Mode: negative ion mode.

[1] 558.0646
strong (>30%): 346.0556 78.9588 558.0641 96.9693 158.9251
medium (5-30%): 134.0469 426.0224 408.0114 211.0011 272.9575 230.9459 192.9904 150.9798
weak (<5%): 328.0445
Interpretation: Level 2: Adenosine 5'-diphosphoribose | C15H23N5O14P2 | [M-H]- | O(CC1OC(O)C(O)C1O)P(=O)(O)OP(=O)(O)OCC1OC(n2cnc3c(N)ncnc32)C(O)C1O Could also be Nc1ncnc2c1ncn2C1OC(COP(=O)(O)OP(=O)(O)OCC(O)C(O)C(O)C=O)C(O)C1O. It comes off at 68 s. Collision energy 35.
Peak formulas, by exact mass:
m/z 78.9588 O3P-
m/z 96.9693 H2O4P-
m/z 134.0469 C5H4N5-
m/z 150.9798 C3H4O5P-
m/z 192.9904 C5H6O6P-
m/z 211.0011 C5H8O7P-
m/z 230.9459 C3H5O8P2-
m/z 328.0445 C10H11N5O6P-
m/z 346.0556 C10H13N5O7P-
m/z 408.0114 C10H12N5O9P2- (C5H10O5 lost)
m/z 426.0224 C10H14N5O10P2- (C5H8O4 lost)
m/z 558.0641 precursor

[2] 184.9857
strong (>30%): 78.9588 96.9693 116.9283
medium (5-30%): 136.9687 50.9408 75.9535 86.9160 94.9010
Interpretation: Ion C3H6O7P-, likely [M-H]- of C3H7O7P; structure open. Confidence 0.98. It comes off at 68 s. Collision energy 35.
Peak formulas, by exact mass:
m/z 78.9588 O3P- (C3H6O4 lost)
m/z 96.9693 H2O4P- (C3H4O3 lost)
Possible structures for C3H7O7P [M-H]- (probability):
0.34 2-phosphoglyceric acid, O=C(O)C(CO)OP(=O)(O)O
0.30 3-phosphoglyceric acid, O=C(O)C(O)COP(=O)(O)O
0.04 phosphono 2,3-dihydroxypropanoate, O=C(OP(=O)(O)O)C(O)CO
0.32 not listed

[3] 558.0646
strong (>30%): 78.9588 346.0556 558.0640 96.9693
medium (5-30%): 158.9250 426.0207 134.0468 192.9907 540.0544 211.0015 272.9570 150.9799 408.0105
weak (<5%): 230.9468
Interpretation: Putatively Adenosine 5'-diphosphoribose (C15H23N5O14P2, [M-H]-): Nc1ncnc2c1ncn2C1OC(COP(=O)(O)OP(=O)(O)OCC2OC(O)C(O)C2O)C(O)C1O The spectrum does not separate it from Nc1ncnc2c1ncn2C1OC(COP(=O)(O)OP(=O)(O)OCC(O)C(O)C(O)C=O)C(O)C1O. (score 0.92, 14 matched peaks). It comes off at 73 s. Collision energy 35.
Peak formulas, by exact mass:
m/z 78.9588 O3P-
m/z 96.9693 H2O4P-
m/z 134.0468 C5H4N5-
m/z 150.9799 C3H4O5P-
m/z 192.9907 C5H6O6P-
m/z 272.9570 C5H7O9P2-
m/z 346.0556 C10H13N5O7P-
m/z 558.0640 precursor

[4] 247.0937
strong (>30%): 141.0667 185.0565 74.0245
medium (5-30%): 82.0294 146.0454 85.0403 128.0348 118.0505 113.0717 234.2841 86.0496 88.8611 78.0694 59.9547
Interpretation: Level 3: C9H16N2O6 | [M-H]- | Glu-Thr or isomer | CC(O)C(NC(=O)C(N)CCC(=O)O)C(=O)O. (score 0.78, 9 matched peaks). It comes off at 73 s. Collision energy 35.
Peak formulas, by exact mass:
m/z 74.0245 C2H4NO2- (C7H11NO4 lost)
m/z 82.0294 C4H4NO- (C5H11NO5 lost)
m/z 85.0403 C3H5N2O- (C6H10O5 lost)
m/z 113.0717 C5H9N2O- (C4H6O5 lost)
m/z 118.0505 C4H8NO3- (C5H7NO3 lost)
m/z 128.0348 C5H6NO3- (C4H9NO3 lost)
m/z 141.0667 C6H9N2O2- (C3H6O4 lost)
m/z 146.0454 C5H8NO4- (C4H7NO2 lost)
m/z 185.0565 C7H9N2O4- (C2H6O2 lost)

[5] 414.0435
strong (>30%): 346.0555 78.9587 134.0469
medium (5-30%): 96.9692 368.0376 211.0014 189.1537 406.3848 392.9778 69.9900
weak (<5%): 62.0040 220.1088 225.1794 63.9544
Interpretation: Ion formula C11H14N5NaO9P-; adduct and structure open. Another ion of the same compound would help confirm this. Confidence 0.98. It comes off at 75 s. Collision energy 35.
Peak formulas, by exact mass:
m/z 62.0040 C4N-
m/z 78.9587 O3P-
m/z 96.9692 H2O4P-
m/z 220.1088 C11H14N3O2- (N2NaO7P lost)
m/z 346.0555 C10H13N5O7P- (CHNaO2 lost)
m/z 368.0376 C10H12N5NaO7P- (CH2O2 lost)

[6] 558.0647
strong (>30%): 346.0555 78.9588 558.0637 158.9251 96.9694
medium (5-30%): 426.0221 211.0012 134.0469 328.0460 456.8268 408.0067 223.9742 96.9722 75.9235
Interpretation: C15H23N5O14P2, seen as [M-H]-. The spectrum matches Adenosine 5'-diphosphoribose, Nc1ncnc2c1ncn2C1OC(COP(=O)(O)OP(=O)(O)OCC2OC(O)C(O)C2O)C(O)C1O (MSI level 2). Alternative with the same formula: Nc1ncnc2c1ncn2C1OC(COP(=O)(O)OP(=O)(O)OCC(O)C(O)C(O)C=O)C(O)C1O. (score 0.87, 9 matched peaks). It comes off at 79 s. Collision energy 35.
Peak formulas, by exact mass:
m/z 78.9588 O3P-
m/z 96.9694 H2O4P-
m/z 134.0469 C5H4N5-
m/z 211.0012 C5H8O7P-
m/z 328.0460 C8H16N3O7P2-
m/z 346.0555 C10H13N5O7P-
m/z 426.0221 C10H14N5O10P2- (C5H8O4 lost)
m/z 558.0637 precursor

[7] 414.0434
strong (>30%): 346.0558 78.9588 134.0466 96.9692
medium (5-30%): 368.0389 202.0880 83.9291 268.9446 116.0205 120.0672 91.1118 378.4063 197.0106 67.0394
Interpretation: Ion formula C11H14N5NaO9P-; adduct and structure open. Another ion of the same compound would help confirm this. Confidence 0.91. It comes off at 80 s. Collision energy 35.
Peak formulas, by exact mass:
m/z 78.9588 O3P-
m/z 96.9692 H2O4P-
m/z 120.0672 C4H10NO3-
m/z 346.0558 C10H13N5O7P- (CHNaO2 lost)

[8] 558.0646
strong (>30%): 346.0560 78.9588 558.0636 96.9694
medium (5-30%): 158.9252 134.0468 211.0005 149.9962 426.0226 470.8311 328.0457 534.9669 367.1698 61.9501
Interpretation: [M-H]-, C15H23N5O14P2, Nc1ncnc2c1ncn2C1OC(COP(=O)(O)OP(=O)(O)OCC2OC(O)C(O)C2O)C(O)C1O, Adenosine 5'-diphosphoribose [level 2] Ambiguous: Nc1ncnc2c1ncn2C1OC(COP(=O)(O)OP(=O)(O)OCC(O)C(O)C(O)C=O)C(O)C1O fits too. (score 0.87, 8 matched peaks). It comes off at 88 s. Collision energy 35.
Peak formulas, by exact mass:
m/z 78.9588 O3P-
m/z 96.9694 H2O4P-
m/z 134.0468 C5H4N5-
m/z 211.0005 C5H8O7P-
m/z 346.0560 C10H13N5O7P-
m/z 558.0636 precursor

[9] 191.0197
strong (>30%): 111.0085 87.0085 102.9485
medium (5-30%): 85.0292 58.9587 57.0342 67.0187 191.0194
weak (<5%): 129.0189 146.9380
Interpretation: [M-H]- of Citric acid (C6H8O7); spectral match. O=C(O)CC(O)(CC(=O)O)C(=O)O Regioisomers cannot be ruled out by MS2. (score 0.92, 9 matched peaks). It comes off at 94 s. Collision energy 35.
Peak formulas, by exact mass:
m/z 57.0342 C3H5O- (C3H2O6 lost)
m/z 67.0187 C4H3O- (C2H4O6 lost)
m/z 85.0292 C4H5O2- (C2H2O5 lost)
m/z 87.0085 C3H3O3- (C3H4O4 lost)
m/z 111.0085 C5H3O3- (CH4O4 lost)
m/z 129.0189 C5H5O4- (CH2O3 lost)
m/z 191.0194 precursor

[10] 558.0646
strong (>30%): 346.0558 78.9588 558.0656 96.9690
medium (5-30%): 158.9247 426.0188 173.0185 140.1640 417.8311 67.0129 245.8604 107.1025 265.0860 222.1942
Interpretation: Ion C15H22N5O14P2-, likely [M-H]- of C15H23N5O14P2; structure open. Confidence 0.98. It comes off at 95 s. Collision energy 35.
Peak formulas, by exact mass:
m/z 78.9588 O3P-
m/z 96.9690 H2O4P-
m/z 346.0558 C10H13N5O7P-
m/z 558.0656 precursor
Possible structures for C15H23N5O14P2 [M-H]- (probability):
0.12 1-(5-phospho-ribosyl)-5'-AMP, N=c1c2ncn(C3OC(COP(=O)(O)O)C(O)C3O)c2ncn1C1OC(COP(=O)(O)O)C(O)C1O
0.05 Adenosine 5'-diphosphoribose, Nc1ncnc2c1ncn2C1OC(COP(=O)(O)OP(=O)(O)OCC2OC(O)C(O)C2O)C(O)C1O
0.03 2'-(5-phosphoribosyl)-5'-AMP, Nc1ncnc2c1ncn2C1OC(COP(=O)(O)O)C(O)C1OC1OC(COP(=O)(O)O)C(O)C1O
0.03 Nc1ncnc2c1ncn2C1OC(COP(=O)(OCC2OC(O)C(O)C2O)OP(=O)(O)O)C(O)C1O
0.77 not listed

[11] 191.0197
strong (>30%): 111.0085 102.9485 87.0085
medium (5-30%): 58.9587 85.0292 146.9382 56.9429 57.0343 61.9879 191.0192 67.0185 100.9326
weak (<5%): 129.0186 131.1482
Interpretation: Citric acid, O=C(O)CC(O)(CC(=O)O)C(=O)O; C6H8O7, [M-H]-. No standard was run. Likely class: Carboxylic acids and derivatives. Confidence 0.95. It comes off at 99 s. Collision energy 35.
Peak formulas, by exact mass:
m/z 57.0343 C3H5O- (C3H2O6 lost)
m/z 67.0185 C4H3O- (C2H4O6 lost)
m/z 85.0292 C4H5O2- (C2H2O5 lost)
m/z 87.0085 C3H3O3- (C3H4O4 lost)
m/z 111.0085 C5H3O3- (CH4O4 lost)
m/z 129.0186 C5H5O4- (CH2O3 lost)
m/z 191.0192 precursor
Possible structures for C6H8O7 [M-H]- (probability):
0.95 Citric acid, O=C(O)CC(O)(CC(=O)O)C(=O)O
0.05 not listed

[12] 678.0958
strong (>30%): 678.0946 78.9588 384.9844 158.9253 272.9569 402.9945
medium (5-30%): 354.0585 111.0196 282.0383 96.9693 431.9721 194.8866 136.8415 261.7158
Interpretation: Ion C20H30N3O19P2-, likely [M-H]- of C20H31N3O19P2; structure open. Confidence 0.96. It comes off at 103 s. Collision energy 35.
Peak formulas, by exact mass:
m/z 78.9588 O3P-
m/z 96.9693 H2O4P-
m/z 111.0196 C4H3N2O2-
m/z 272.9569 C5H7O9P2-
m/z 282.0383 C8H13NO8P-
m/z 431.9721 C10H12NO14P2-
m/z 678.0946 precursor
Possible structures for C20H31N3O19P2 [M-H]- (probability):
0.51 UDP-N-acetylmuramic acid, CC(=O)NC1C(OP(=O)(O)OP(=O)(O)OCC2OC(n3ccc(=O)[nH]c3=O)C(O)C2O)OC(CO)C(O)C1OC(C)C(=O)O
0.07 CC(=O)NC1C(OP(=O)(O)OP(=O)(O)OCC2OC(n3ccc(=O)[nH]c3=O)C(O)C2O)OC(CO)C(O)C1OC(=O)CCO
0.42 not listed

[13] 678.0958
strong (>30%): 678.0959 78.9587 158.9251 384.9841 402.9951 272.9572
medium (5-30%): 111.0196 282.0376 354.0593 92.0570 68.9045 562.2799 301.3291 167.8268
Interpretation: Ion C20H30N3O19P2-, likely [M-H]- of C20H31N3O19P2; structure open. Confidence 0.96. It comes off at 109 s. Collision energy 35.
Peak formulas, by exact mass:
m/z 78.9587 O3P-
m/z 111.0196 C4H3N2O2-
m/z 282.0376 C8H13NO8P-
m/z 354.0593 C11H17NO10P-
m/z 678.0959 precursor
Possible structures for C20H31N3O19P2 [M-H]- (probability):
0.51 UDP-N-acetylmuramic acid, CC(=O)NC1C(OP(=O)(O)OP(=O)(O)OCC2OC(n3ccc(=O)[nH]c3=O)C(O)C2O)OC(CO)C(O)C1OC(C)C(=O)O
0.07 CC(=O)NC1C(OP(=O)(O)OP(=O)(O)OCC2OC(n3ccc(=O)[nH]c3=O)C(O)C2O)OC(CO)C(O)C1OC(=O)CCO
0.42 not listed

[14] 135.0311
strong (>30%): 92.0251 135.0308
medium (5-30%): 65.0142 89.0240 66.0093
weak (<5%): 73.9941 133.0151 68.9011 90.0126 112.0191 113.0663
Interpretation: Ion formula C5H3N4O-; adduct and structure open. Confidence 1.00. It comes off at 110 s. Collision energy 35.
Peak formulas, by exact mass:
m/z 65.0142 C3HN2- (C2H2N2O lost)
m/z 92.0251 C4H2N3- (HNCO lost)
m/z 135.0308 precursor

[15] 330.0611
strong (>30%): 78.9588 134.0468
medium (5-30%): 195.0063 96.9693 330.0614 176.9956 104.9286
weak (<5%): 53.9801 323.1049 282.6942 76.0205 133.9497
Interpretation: [M-H]- of Deoxyadenosine monophosphate (C10H14N5O6P); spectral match. Nc1ncnc2c1ncn2C1CC(O)C(COP(=O)(O)O)O1. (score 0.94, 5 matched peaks). It comes off at 121 s. Collision energy 35.
Peak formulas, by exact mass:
m/z 78.9588 O3P- metaphosphate
m/z 96.9693 H2O4P- dihydrogen phosphate
m/z 134.0468 C5H4N5- deprotonated adenine
m/z 176.9956 C5H6O5P- (C5H7N5O lost)
m/z 195.0063 C5H8O6P- from *C1CC(O)C(COP(=O)(O)O)O1
m/z 330.0614 precursor

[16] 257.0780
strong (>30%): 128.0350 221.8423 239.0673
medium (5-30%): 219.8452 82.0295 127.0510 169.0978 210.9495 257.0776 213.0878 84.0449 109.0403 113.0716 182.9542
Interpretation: Ion formula C10H13N2O6-; adduct and structure open. Likely class: Carboxylic acids and derivatives. Confidence 1.00. It comes off at 170 s. Collision energy 35.
Peak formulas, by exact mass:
m/z 82.0295 C4H4NO- (C6H9NO5 lost)
m/z 84.0449 C4H6NO- (C6H7NO5 lost)
m/z 109.0403 C5H5N2O- (C5H8O5 lost)
m/z 113.0716 C5H9N2O- (C5H4O5 lost)
m/z 127.0510 C5H7N2O2- (C5H6O4 lost)
m/z 128.0350 C5H6NO3- (C5H7NO3 lost)
m/z 169.0978 C8H13N2O2- (C2O4 lost)
m/z 213.0878 C9H13N2O4- (CO2 lost)
m/z 239.0673 C10H11N2O5- (H2O lost)
m/z 257.0776 precursor

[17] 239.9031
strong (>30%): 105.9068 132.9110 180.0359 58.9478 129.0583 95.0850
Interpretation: Unassigned. It comes off at 173 s. Collision energy 35.

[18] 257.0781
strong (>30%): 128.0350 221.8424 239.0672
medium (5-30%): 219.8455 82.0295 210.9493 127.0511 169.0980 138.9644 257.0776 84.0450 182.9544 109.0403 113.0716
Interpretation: Ion formula C10H13N2O6-; adduct and structure open. Likely class: Carboxylic acids and derivatives. Confidence 1.00. It comes off at 180 s. Collision energy 35.
Peak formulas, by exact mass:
m/z 82.0295 C4H4NO- (C6H9NO5 lost)
m/z 84.0450 C4H6NO- (C6H7NO5 lost)
m/z 109.0403 C5H5N2O- (C5H8O5 lost)
m/z 113.0716 C5H9N2O- (C5H4O5 lost)
m/z 127.0511 C5H7N2O2- (C5H6O4 lost)
m/z 128.0350 C5H6NO3- (C5H7NO3 lost)
m/z 169.0980 C8H13N2O2- (C2O4 lost)
m/z 239.0672 C10H11N2O5- (H2O lost)
m/z 257.0776 precursor

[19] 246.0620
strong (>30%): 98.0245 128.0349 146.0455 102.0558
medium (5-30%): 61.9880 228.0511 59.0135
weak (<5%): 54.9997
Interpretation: Ion formula C9H12NO7-; adduct and structure open. Confidence 1.00. It comes off at 188 s. Collision energy 35.
Peak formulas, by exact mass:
m/z 59.0135 C2H3O2- (C7H9NO5 lost)
m/z 98.0245 C4H4NO2- (C5H8O5 lost)
m/z 102.0558 C4H8NO2- (C5H4O5 lost)
m/z 128.0349 C5H6NO3- (C4H6O4 lost)
m/z 146.0455 C5H8NO4- (C4H4O3 lost)
m/z 228.0511 C9H10NO6- (H2O lost)

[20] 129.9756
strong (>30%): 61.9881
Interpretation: Unknown. It comes off at 315 s. Collision energy 35.

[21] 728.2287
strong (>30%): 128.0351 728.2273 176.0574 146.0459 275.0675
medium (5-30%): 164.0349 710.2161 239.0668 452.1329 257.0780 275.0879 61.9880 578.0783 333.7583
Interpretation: Ion C30H34N9O13-, likely [M-H]- of C30H35N9O13; structure open. Confidence 0.97. It comes off at 322 s. Collision energy 35.
Peak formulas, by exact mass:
m/z 128.0351 C5H6NO3-
m/z 146.0459 C5H8NO4-
m/z 164.0349 C8H6NO3-
m/z 176.0574 C7H6N5O-
m/z 239.0668 C10H11N2O5-
m/z 275.0879 C10H15N2O7-
m/z 710.2161 C30H32N9O12- (H2O lost)
m/z 728.2273 precursor

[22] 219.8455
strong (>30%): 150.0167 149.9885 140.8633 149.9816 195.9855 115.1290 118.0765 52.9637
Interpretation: Unknown. It comes off at 346 s. Collision energy 35.

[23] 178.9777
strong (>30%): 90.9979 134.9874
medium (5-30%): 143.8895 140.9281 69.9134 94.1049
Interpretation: No annotation. It comes off at 349 s. Collision energy 35.

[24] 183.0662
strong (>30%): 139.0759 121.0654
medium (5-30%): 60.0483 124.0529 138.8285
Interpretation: Ion C9H11O4-, likely [M-H]- of C9H12O4; structure open. Confidence 0.90. It comes off at 358 s. Collision energy 35.
Peak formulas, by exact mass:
m/z 121.0654 C8H9O- (CH2O3 lost)
m/z 124.0529 C7H8O2-•
m/z 139.0759 C8H11O2- (CO2 lost)

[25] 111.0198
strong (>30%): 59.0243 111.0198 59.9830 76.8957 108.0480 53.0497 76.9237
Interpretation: No confident match or formula. It comes off at 369 s. Collision energy 35.

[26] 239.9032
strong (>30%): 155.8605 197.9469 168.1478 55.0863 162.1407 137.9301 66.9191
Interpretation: No confident match or formula. It comes off at 369 s. Collision energy 35.

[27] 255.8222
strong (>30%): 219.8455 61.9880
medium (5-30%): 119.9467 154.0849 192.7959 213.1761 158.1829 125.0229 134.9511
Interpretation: Unassigned. It comes off at 389 s. Collision energy 35.

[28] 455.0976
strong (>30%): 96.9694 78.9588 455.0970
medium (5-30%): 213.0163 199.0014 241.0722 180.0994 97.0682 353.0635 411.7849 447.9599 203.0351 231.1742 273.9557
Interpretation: Tentative: flavin mononucleotide (C17H21N4O9P, [M-H]-), P(=O)(O)(O)OCC(O)C(O)C(O)Cn1c2nc(=O)[nH]c(=O)c-2nc2cc(C)c(C)cc21, or a close isomer. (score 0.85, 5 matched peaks). It comes off at 402 s. Collision energy 35.
Peak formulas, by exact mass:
m/z 78.9588 O3P-
m/z 96.9694 H2O4P-
m/z 199.0014 C4H8O7P-
m/z 213.0163 C5H10O7P-
m/z 455.0970 precursor

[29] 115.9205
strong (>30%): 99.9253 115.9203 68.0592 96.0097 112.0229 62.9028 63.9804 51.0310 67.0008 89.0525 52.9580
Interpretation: No annotation. It comes off at 411 s. Collision energy 35.

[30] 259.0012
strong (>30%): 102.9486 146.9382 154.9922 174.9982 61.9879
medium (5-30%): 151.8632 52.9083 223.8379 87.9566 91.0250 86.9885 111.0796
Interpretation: Not annotated. It comes off at 424 s. Collision energy 35.

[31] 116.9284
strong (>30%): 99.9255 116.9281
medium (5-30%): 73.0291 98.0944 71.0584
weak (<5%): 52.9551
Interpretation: Unassigned. It comes off at 437 s. Collision energy 35.

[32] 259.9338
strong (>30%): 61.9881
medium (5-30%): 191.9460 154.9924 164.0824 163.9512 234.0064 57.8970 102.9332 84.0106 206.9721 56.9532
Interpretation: No annotation. It comes off at 440 s. Collision energy 35.

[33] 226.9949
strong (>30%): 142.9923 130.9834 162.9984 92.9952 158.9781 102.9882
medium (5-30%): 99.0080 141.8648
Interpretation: Ion formula C5H2F7O2-; adduct and structure open. Confidence 0.99. It comes off at 444 s. Collision energy 35.
Peak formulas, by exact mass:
m/z 92.9952 C3F3- (C2H2F4O2 lost)
m/z 142.9923 C4F5- (CH2F2O2 lost)
m/z 162.9984 C4HF6- (CHFO2 lost)

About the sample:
Species: Vibrio cholerae
Mass spectrometer: Thermo Fusion Orbitrap
Study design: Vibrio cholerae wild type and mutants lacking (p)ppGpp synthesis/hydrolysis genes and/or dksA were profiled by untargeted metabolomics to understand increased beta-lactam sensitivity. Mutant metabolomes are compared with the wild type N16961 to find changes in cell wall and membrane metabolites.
This injection: material: bacterial cells; strain: N16961 background; method: rp neg; factor: mutanat; sample source: Bacterial origin
Project: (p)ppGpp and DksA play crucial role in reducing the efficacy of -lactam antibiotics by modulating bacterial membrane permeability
